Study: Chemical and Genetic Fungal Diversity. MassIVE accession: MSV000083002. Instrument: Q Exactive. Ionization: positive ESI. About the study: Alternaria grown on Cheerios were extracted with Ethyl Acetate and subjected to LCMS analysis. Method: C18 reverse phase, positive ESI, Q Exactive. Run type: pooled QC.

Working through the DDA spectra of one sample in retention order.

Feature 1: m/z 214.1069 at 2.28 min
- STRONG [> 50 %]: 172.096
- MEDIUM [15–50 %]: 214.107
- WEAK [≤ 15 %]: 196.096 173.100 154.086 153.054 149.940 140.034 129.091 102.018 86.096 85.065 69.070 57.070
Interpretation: Ion formula C10H16NO4+; adduct and structure open.
Peak formulas, by exact mass: 57.070 = C4H9+ | 85.065 = C5H9O+ | 86.096 = C5H12N+ | 172.096 = C8H14NO3+ (C2H2O lost) | 214.107 = precursor

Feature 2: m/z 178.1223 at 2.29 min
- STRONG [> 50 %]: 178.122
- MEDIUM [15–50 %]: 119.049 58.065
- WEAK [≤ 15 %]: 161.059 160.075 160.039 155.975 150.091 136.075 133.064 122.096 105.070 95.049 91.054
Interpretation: Ion formula C11H16NO+; adduct and structure open.
Peak formulas, by exact mass: 58.065 = C3H8N+ | 91.054 = C7H7+ (C4H9NO lost) | 95.049 = C6H7O+ (C5H9N lost) | 105.070 = C8H9+ (C3H7NO lost) | 119.049 = C8H7O+ (C3H9N lost) | 122.096 = C8H12N+ (C3H4O lost) | 133.064 = C9H9O+ (C2H7N lost) | 136.075 = C8H10NO+ (C3H6 lost) | 150.091 = C9H12NO+ (C2H4 lost) | 178.122 = precursor
Structure candidates for C11H16NO [M]+, most likely first: (2-formylphenyl)methyl-trimethylazanium, C[N+](C)(C)Cc1ccccc1C=O 0.25 | trimethyl(phenacyl)azanium, C[N+](C)(C)CC(=O)c1ccccc1 0.04 | (3-formylphenyl)methyl-trimethylazanium, C[N+](C)(C)Cc1cccc(C=O)c1 0.03 | something else 0.68

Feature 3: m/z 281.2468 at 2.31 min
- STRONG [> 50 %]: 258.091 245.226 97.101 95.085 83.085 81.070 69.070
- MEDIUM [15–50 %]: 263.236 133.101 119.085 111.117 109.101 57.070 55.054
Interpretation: Ion formula C18H33O2+; adduct and structure open. Likely class: Fatty Acyls.
Peak formulas, by exact mass: 55.054 = C4H7+ | 57.070 = C4H9+ | 69.070 = C5H9+ | 81.070 = C6H9+ | 83.085 = C6H11+ | 95.085 = C7H11+ | 97.101 = C7H13+ | 109.101 = C8H13+ | 111.117 = C8H15+ | 119.085 = C9H11+ | 133.101 = C10H13+ | 245.226 = C18H29+ (2 H2O lost) | 263.236 = C18H31O+ (H2O lost)

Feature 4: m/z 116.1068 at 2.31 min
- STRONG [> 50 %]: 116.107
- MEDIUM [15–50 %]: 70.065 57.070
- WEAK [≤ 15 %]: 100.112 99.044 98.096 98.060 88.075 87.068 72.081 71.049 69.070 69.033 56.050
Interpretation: Ion formula C6H14NO+; adduct and structure open.
Peak formulas, by exact mass: 56.050 = C3H6N+ (C3H8O lost) | 57.070 = C4H9+ (C2H5NO lost) | 69.070 = C5H9+ (CH5NO lost) | 70.065 = C4H8N+ (C2H6O lost) | 71.049 = C4H7O+ (C2H7N lost) | 72.081 = C4H10N+ (C2H4O lost) | 88.075 = C4H10NO+ (C2H4 lost) | 98.096 = C6H12N+ (H2O lost) | 116.107 = precursor

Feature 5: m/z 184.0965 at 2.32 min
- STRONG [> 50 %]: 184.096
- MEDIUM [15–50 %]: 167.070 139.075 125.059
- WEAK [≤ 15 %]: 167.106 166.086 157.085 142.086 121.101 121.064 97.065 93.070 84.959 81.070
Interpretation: Ion formula C9H14NO3+; adduct and structure open.
Peak formulas, by exact mass: 81.070 = C6H9+ | 93.070 = C7H9+ (C2H5NO3 lost) | 97.065 = C6H9O+ (C3H5NO2 lost) | 121.064 = C8H9O+ (CH5NO2 lost) | 125.059 = C7H9O2+ (C2H5NO lost) | 139.075 = C8H11O2+ (CH3NO lost) | 142.086 = C7H12NO2+ (C2H2O lost) | 157.085 = C8H13O3+ (HCN lost) | 166.086 = C9H12NO2+ (H2O lost) | 167.070 = C9H11O3+ (NH3 lost) | 184.096 = precursor

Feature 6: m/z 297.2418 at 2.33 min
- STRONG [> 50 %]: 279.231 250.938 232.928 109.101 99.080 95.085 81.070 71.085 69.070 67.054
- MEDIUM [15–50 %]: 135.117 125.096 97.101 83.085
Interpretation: Ion formula C18H33O3+; adduct and structure open.
Peak formulas, by exact mass: 67.054 = C5H7+ | 69.070 = C5H9+ | 71.085 = C5H11+ | 81.070 = C6H9+ | 83.085 = C6H11+ | 95.085 = C7H11+ | 97.101 = C7H13+ | 99.080 = C6H11O+ | 109.101 = C8H13+ | 125.096 = C8H13O+ | 135.117 = C10H15+ | 279.231 = C18H31O2+ (H2O lost)

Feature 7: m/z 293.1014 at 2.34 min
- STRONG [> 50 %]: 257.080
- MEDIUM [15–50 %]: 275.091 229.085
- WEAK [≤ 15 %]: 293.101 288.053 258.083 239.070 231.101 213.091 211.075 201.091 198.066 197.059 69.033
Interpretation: Neutral formula C15H16O6 ([M+H]+); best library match Altenuene, SMILES COc1cc(O)c2c(c1)C1=CC(O)C(O)CC1(C)OC2=O.
Peak formulas, by exact mass: 69.033 = C4H5O+ | 201.091 = C13H13O2+ (C2H4O4 lost) | 211.075 = C14H11O2+ (CH6O4 lost) | 213.091 = C14H13O2+ (CH4O4 lost) | 229.085 = C14H13O3+ (CH2O2 + H2O lost) | 231.101 = C14H15O3+ (CH2O3 lost) | 239.070 = C15H11O3+ (3 H2O lost) | 257.080 = C15H13O4+ (2 H2O lost) | 275.091 = C15H15O5+ (H2O lost) | 293.101 = precursor

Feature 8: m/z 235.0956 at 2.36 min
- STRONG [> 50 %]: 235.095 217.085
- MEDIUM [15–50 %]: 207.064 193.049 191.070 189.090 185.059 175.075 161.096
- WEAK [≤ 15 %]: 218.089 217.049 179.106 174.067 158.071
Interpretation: Ion C13H15O4+, likely [M+H]+ of C13H14O4; structure open.
Peak formulas, by exact mass: 161.096 = C11H13O+ (C2H2O3 lost) | 174.067 = C11H10O2+• | 175.075 = C11H11O2+ (C2H4O2 lost) | 179.106 = C11H15O2+ (C2O2 lost) | 185.059 = C12H9O2+ (CH6O2 lost) | 189.090 = C12H13O2+ (CH2O2 lost) | 191.070 = C11H11O3+ (C2H4O lost) | 193.049 = C10H9O4+ (C3H6 lost) | 207.064 = C11H11O4+ (C2H4 lost) | 217.085 = C13H13O3+ (H2O lost) | 235.095 = precursor

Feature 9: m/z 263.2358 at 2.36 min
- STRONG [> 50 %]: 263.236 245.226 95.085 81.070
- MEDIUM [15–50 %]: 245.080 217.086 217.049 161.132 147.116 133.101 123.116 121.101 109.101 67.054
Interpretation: Ion formula C18H31O+; adduct and structure open.
Peak formulas, by exact mass: 67.054 = C5H7+ | 81.070 = C6H9+ | 95.085 = C7H11+ | 109.101 = C8H13+ | 121.101 = C9H13+ | 123.116 = C9H15+ | 133.101 = C10H13+ | 147.116 = C11H15+ | 161.132 = C12H17+ | 245.226 = C18H29+ (H2O lost) | 263.236 = precursor

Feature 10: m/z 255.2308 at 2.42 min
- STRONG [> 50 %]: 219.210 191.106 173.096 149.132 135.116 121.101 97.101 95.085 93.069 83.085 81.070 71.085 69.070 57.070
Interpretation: Ion formula C16H31O2+; adduct and structure open.
Peak formulas, by exact mass: 57.070 = C4H9+ | 69.070 = C5H9+ | 71.085 = C5H11+ | 81.070 = C6H9+ | 83.085 = C6H11+ | 93.069 = C7H9+ | 95.085 = C7H11+ | 97.101 = C7H13+ | 121.101 = C9H13+ | 135.116 = C10H15+ | 219.210 = C16H27+ (2 H2O lost)

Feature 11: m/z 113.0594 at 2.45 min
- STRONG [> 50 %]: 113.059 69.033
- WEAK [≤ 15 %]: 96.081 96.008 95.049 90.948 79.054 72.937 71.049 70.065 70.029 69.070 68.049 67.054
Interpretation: Ion formula C6H9O2+; adduct and structure open.
Peak formulas, by exact mass: 67.054 = C5H7+ (CH2O2 lost) | 69.033 = C4H5O+ (C2H4O lost) | 69.070 = C5H9+ (CO2 lost) | 71.049 = C4H7O+ (C2H2O lost) | 95.049 = C6H7O+ (H2O lost) | 113.059 = precursor
Structure candidates for C6H10O3 [M+H-H2O]+, most likely first: (Hydroxyethyl)methacrylate, C=C(C)C(=O)OCCO 0.14 | something else 0.86

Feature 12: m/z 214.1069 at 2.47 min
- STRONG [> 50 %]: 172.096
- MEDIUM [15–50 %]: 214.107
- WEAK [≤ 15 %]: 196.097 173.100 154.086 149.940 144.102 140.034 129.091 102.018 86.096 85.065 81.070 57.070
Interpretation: Ion formula C10H16NO4+; adduct and structure open.
Peak formulas, by exact mass: 57.070 = C4H9+ | 85.065 = C5H9O+ | 86.096 = C5H12N+ | 172.096 = C8H14NO3+ (C2H2O lost) | 214.107 = precursor

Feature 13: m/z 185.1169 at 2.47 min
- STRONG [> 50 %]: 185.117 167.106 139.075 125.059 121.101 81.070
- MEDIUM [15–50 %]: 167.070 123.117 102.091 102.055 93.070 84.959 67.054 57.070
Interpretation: Ion formula C10H17O3+; adduct and structure open.
Peak formulas, by exact mass: 57.070 = C4H9+ | 67.054 = C5H7+ | 81.070 = C6H9+ | 93.070 = C7H9+ (C3H8O3 lost) | 121.101 = C9H13+ (CH2O2 + H2O lost) | 123.117 = C9H15+ (CH2O3 lost) | 125.059 = C7H9O2+ (C3H8O lost) | 139.075 = C8H11O2+ (C2H6O lost) | 167.106 = C10H15O2+ (H2O lost) | 185.117 = precursor

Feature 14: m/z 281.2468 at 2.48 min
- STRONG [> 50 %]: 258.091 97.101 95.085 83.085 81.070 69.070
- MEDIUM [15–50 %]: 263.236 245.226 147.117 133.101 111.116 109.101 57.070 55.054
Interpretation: Ion formula C18H33O2+; adduct and structure open.
Peak formulas, by exact mass: 55.054 = C4H7+ | 57.070 = C4H9+ | 69.070 = C5H9+ | 81.070 = C6H9+ | 83.085 = C6H11+ | 95.085 = C7H11+ | 97.101 = C7H13+ | 109.101 = C8H13+ | 111.116 = C8H15+ | 133.101 = C10H13+ | 147.117 = C11H15+ | 245.226 = C18H29+ (2 H2O lost) | 263.236 = C18H31O+ (H2O lost)

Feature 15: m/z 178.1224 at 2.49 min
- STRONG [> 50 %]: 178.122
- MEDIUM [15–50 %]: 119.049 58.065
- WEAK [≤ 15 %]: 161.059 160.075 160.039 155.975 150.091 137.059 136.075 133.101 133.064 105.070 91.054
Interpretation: Ion formula C11H16NO+; adduct and structure open.
Peak formulas, by exact mass: 58.065 = C3H8N+ | 91.054 = C7H7+ (C4H9NO lost) | 105.070 = C8H9+ (C3H7NO lost) | 119.049 = C8H7O+ (C3H9N lost) | 133.064 = C9H9O+ (C2H7N lost) | 133.101 = C10H13+ (CH3NO lost) | 136.075 = C8H10NO+ (C3H6 lost) | 150.091 = C9H12NO+ (C2H4 lost) | 178.122 = precursor
Structure candidates for C11H16NO [M]+, most likely first: (2-formylphenyl)methyl-trimethylazanium, C[N+](C)(C)Cc1ccccc1C=O 0.25 | trimethyl(phenacyl)azanium, C[N+](C)(C)CC(=O)c1ccccc1 0.04 | (3-formylphenyl)methyl-trimethylazanium, C[N+](C)(C)Cc1cccc(C=O)c1 0.03 | something else 0.68

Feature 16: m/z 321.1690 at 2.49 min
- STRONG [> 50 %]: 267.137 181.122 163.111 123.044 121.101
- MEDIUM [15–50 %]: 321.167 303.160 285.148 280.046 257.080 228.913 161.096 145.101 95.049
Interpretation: Ion C18H25O5+, likely [M+H]+ of C18H24O5; structure open.
Peak formulas, by exact mass: 95.049 = C6H7O+ | 121.101 = C9H13+ | 123.044 = C7H7O2+ | 145.101 = C11H13+ | 161.096 = C11H13O+ | 163.111 = C11H15O+ | 181.122 = C11H17O2+ | 267.137 = C18H19O2+ (3 H2O lost) | 285.148 = C18H21O3+ (2 H2O lost) | 321.167 = precursor

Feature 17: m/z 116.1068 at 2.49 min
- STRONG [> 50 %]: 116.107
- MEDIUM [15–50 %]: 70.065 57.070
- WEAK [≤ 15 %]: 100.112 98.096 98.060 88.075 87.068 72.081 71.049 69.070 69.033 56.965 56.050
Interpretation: Ion formula C6H14NO+; adduct and structure open.
Peak formulas, by exact mass: 56.050 = C3H6N+ (C3H8O lost) | 57.070 = C4H9+ (C2H5NO lost) | 69.070 = C5H9+ (CH5NO lost) | 70.065 = C4H8N+ (C2H6O lost) | 71.049 = C4H7O+ (C2H7N lost) | 72.081 = C4H10N+ (C2H4O lost) | 88.075 = C4H10NO+ (C2H4 lost) | 98.096 = C6H12N+ (H2O lost) | 116.107 = precursor

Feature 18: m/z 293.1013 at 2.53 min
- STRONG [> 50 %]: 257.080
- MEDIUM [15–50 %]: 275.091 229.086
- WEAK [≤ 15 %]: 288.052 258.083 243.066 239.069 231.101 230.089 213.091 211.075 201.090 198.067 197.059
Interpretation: [M+H]+ of Altenuene (C15H16O6); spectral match. COc1cc(O)c2c(c1)C1=CC(O)C(O)CC1(C)OC2=O.
Peak formulas, by exact mass: 197.059 = C13H9O2+ (C2H8O4 lost) | 201.090 = C13H13O2+ (C2H4O4 lost) | 211.075 = C14H11O2+ (CH6O4 lost) | 213.091 = C14H13O2+ (CH4O4 lost) | 229.086 = C14H13O3+ (CH2O2 + H2O lost) | 231.101 = C14H15O3+ (CH2O3 lost) | 239.069 = C15H11O3+ (3 H2O lost) | 257.080 = C15H13O4+ (2 H2O lost) | 275.091 = C15H15O5+ (H2O lost)

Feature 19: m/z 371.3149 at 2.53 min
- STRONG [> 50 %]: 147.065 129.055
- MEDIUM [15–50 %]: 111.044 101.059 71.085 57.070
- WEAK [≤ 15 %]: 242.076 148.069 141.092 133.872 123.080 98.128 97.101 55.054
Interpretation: C22H42O4, [M+H]+: Di(2-ethylhexyl) adipate or an isomer (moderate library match). C(C)CCC(CC)COC(=O)CCCCC(=O)OCC(CC)CCCC.
Peak formulas, by exact mass: 55.054 = C4H7+ | 57.070 = C4H9+ | 71.085 = C5H11+ | 101.059 = C5H9O2+ | 111.044 = C6H7O2+ | 129.055 = C6H9O3+ | 147.065 = C6H11O4+

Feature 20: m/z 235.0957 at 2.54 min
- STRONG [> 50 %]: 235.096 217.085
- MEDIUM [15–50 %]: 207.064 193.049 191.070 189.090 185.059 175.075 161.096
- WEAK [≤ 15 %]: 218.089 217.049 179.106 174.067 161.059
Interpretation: Ion C13H15O4+, likely [M+H]+ of C13H14O4; structure open.
Peak formulas, by exact mass: 161.059 = C10H9O2+ (C3H6O2 lost) | 161.096 = C11H13O+ (C2H2O3 lost) | 174.067 = C11H10O2+• | 175.075 = C11H11O2+ (C2H4O2 lost) | 179.106 = C11H15O2+ (C2O2 lost) | 185.059 = C12H9O2+ (CH6O2 lost) | 189.090 = C12H13O2+ (CH2O2 lost) | 191.070 = C11H11O3+ (C2H4O lost) | 193.049 = C10H9O4+ (C3H6 lost) | 207.064 = C11H11O4+ (C2H4 lost) | 217.085 = C13H13O3+ (H2O lost) | 235.096 = precursor

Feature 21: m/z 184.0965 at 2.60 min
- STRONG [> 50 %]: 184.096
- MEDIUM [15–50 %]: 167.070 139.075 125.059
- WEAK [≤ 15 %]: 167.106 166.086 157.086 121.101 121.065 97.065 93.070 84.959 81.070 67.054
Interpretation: Ion formula C9H14NO3+; adduct and structure open.
Peak formulas, by exact mass: 67.054 = C5H7+ | 81.070 = C6H9+ | 93.070 = C7H9+ (C2H5NO3 lost) | 97.065 = C6H9O+ (C3H5NO2 lost) | 121.065 = C8H9O+ (CH5NO2 lost) | 125.059 = C7H9O2+ (C2H5NO lost) | 139.075 = C8H11O2+ (CH3NO lost) | 157.086 = C8H13O3+ (HCN lost) | 166.086 = C9H12NO2+ (H2O lost) | 167.070 = C9H11O3+ (NH3 lost) | 184.096 = precursor

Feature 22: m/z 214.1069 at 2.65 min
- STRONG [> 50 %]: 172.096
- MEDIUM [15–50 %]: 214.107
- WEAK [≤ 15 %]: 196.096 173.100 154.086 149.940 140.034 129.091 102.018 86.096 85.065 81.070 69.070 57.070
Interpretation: Ion formula C10H16NO4+; adduct and structure open.
Peak formulas, by exact mass: 57.070 = C4H9+ | 85.065 = C5H9O+ | 86.096 = C5H12N+ | 172.096 = C8H14NO3+ (C2H2O lost) | 196.096 = C10H14NO3+ (H2O lost) | 214.107 = precursor

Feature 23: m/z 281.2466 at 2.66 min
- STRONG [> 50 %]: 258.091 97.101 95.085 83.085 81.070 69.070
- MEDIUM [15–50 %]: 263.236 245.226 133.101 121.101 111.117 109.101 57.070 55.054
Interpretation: Ion formula C18H33O2+; adduct and structure open.
Peak formulas, by exact mass: 55.054 = C4H7+ | 57.070 = C4H9+ | 69.070 = C5H9+ | 81.070 = C6H9+ | 83.085 = C6H11+ | 95.085 = C7H11+ | 97.101 = C7H13+ | 109.101 = C8H13+ | 111.117 = C8H15+ | 121.101 = C9H13+ | 133.101 = C10H13+ | 245.226 = C18H29+ (2 H2O lost) | 263.236 = C18H31O+ (H2O lost)

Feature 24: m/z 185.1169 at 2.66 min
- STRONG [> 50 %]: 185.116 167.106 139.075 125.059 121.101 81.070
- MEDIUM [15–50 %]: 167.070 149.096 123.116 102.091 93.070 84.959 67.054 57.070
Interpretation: Ion formula C10H17O3+; adduct and structure open.
Peak formulas, by exact mass: 57.070 = C4H9+ | 67.054 = C5H7+ | 81.070 = C6H9+ | 93.070 = C7H9+ (C3H8O3 lost) | 121.101 = C9H13+ (CH2O2 + H2O lost) | 123.116 = C9H15+ (CH2O3 lost) | 125.059 = C7H9O2+ (C3H8O lost) | 139.075 = C8H11O2+ (C2H6O lost) | 149.096 = C10H13O+ (2 H2O lost) | 167.106 = C10H15O2+ (H2O lost) | 185.116 = precursor

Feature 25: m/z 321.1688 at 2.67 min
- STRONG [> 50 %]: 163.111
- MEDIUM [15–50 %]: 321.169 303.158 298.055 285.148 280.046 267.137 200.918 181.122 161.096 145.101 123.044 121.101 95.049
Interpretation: Ion C18H25O5+, likely [M+H]+ of C18H24O5; structure open.
Peak formulas, by exact mass: 95.049 = C6H7O+ | 121.101 = C9H13+ | 123.044 = C7H7O2+ | 145.101 = C11H13+ | 161.096 = C11H13O+ | 163.111 = C11H15O+ | 181.122 = C11H17O2+ | 267.137 = C18H19O2+ (3 H2O lost) | 285.148 = C18H21O3+ (2 H2O lost) | 303.158 = C18H23O4+ (H2O lost) | 321.169 = precursor

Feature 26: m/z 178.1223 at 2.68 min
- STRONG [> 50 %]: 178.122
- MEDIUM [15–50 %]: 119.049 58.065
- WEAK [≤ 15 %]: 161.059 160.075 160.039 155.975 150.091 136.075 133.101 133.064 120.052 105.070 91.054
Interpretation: Ion formula C11H16NO+; adduct and structure open.
Peak formulas, by exact mass: 58.065 = C3H8N+ | 91.054 = C7H7+ (C4H9NO lost) | 105.070 = C8H9+ (C3H7NO lost) | 119.049 = C8H7O+ (C3H9N lost) | 133.064 = C9H9O+ (C2H7N lost) | 133.101 = C10H13+ (CH3NO lost) | 136.075 = C8H10NO+ (C3H6 lost) | 150.091 = C9H12NO+ (C2H4 lost) | 178.122 = precursor
Structure candidates for C11H16NO [M]+, most likely first: (2-formylphenyl)methyl-trimethylazanium, C[N+](C)(C)Cc1ccccc1C=O 0.25 | trimethyl(phenacyl)azanium, C[N+](C)(C)CC(=O)c1ccccc1 0.04 | (3-formylphenyl)methyl-trimethylazanium, C[N+](C)(C)Cc1cccc(C=O)c1 0.03 | something else 0.68

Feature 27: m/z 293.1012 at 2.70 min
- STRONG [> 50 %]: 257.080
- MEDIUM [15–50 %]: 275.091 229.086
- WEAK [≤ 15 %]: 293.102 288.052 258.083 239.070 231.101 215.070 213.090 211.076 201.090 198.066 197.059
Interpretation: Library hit: Altenuene; C15H16O6; [M+H]+; COc1cc(O)c2c(c1)C1=CC(O)C(O)CC1(C)OC2=O.
Peak formulas, by exact mass: 197.059 = C13H9O2+ (C2H8O4 lost) | 201.090 = C13H13O2+ (C2H4O4 lost) | 211.076 = C14H11O2+ (CH6O4 lost) | 213.090 = C14H13O2+ (CH4O4 lost) | 215.070 = C13H11O3+ (C2H6O3 lost) | 229.086 = C14H13O3+ (CH2O2 + H2O lost) | 231.101 = C14H15O3+ (CH2O3 lost) | 239.070 = C15H11O3+ (3 H2O lost) | 257.080 = C15H13O4+ (2 H2O lost) | 275.091 = C15H15O5+ (H2O lost) | 293.102 = precursor

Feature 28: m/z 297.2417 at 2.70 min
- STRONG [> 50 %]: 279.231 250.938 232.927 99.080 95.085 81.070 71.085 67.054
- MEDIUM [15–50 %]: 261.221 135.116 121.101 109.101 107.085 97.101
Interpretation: Ion formula C18H33O3+; adduct and structure open.
Peak formulas, by exact mass: 67.054 = C5H7+ | 71.085 = C5H11+ | 81.070 = C6H9+ | 95.085 = C7H11+ | 97.101 = C7H13+ | 99.080 = C6H11O+ | 107.085 = C8H11+ | 109.101 = C8H13+ | 121.101 = C9H13+ | 135.116 = C10H15+ | 261.221 = C18H29O+ (2 H2O lost) | 279.231 = C18H31O2+ (H2O lost)

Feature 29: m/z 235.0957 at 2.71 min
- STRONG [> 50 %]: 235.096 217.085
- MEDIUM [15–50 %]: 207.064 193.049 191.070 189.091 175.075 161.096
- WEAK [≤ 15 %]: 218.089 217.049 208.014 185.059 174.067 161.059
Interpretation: Ion C13H15O4+, likely [M+H]+ of C13H14O4; structure open.
Peak formulas, by exact mass: 161.059 = C10H9O2+ (C3H6O2 lost) | 161.096 = C11H13O+ (C2H2O3 lost) | 174.067 = C11H10O2+• | 175.075 = C11H11O2+ (C2H4O2 lost) | 185.059 = C12H9O2+ (CH6O2 lost) | 189.091 = C12H13O2+ (CH2O2 lost) | 191.070 = C11H11O3+ (C2H4O lost) | 193.049 = C10H9O4+ (C3H6 lost) | 207.064 = C11H11O4+ (C2H4 lost) | 217.085 = C13H13O3+ (H2O lost) | 235.096 = precursor

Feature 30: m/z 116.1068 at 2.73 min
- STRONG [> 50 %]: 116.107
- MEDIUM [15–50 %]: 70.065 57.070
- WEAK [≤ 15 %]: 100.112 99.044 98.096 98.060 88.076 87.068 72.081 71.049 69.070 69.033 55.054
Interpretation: Ion formula C6H14NO+; adduct and structure open.
Peak formulas, by exact mass: 55.054 = C4H7+ (C2H7NO lost) | 57.070 = C4H9+ (C2H5NO lost) | 69.070 = C5H9+ (CH5NO lost) | 70.065 = C4H8N+ (C2H6O lost) | 71.049 = C4H7O+ (C2H7N lost) | 72.081 = C4H10N+ (C2H4O lost) | 88.076 = C4H10NO+ (C2H4 lost) | 98.096 = C6H12N+ (H2O lost) | 116.107 = precursor
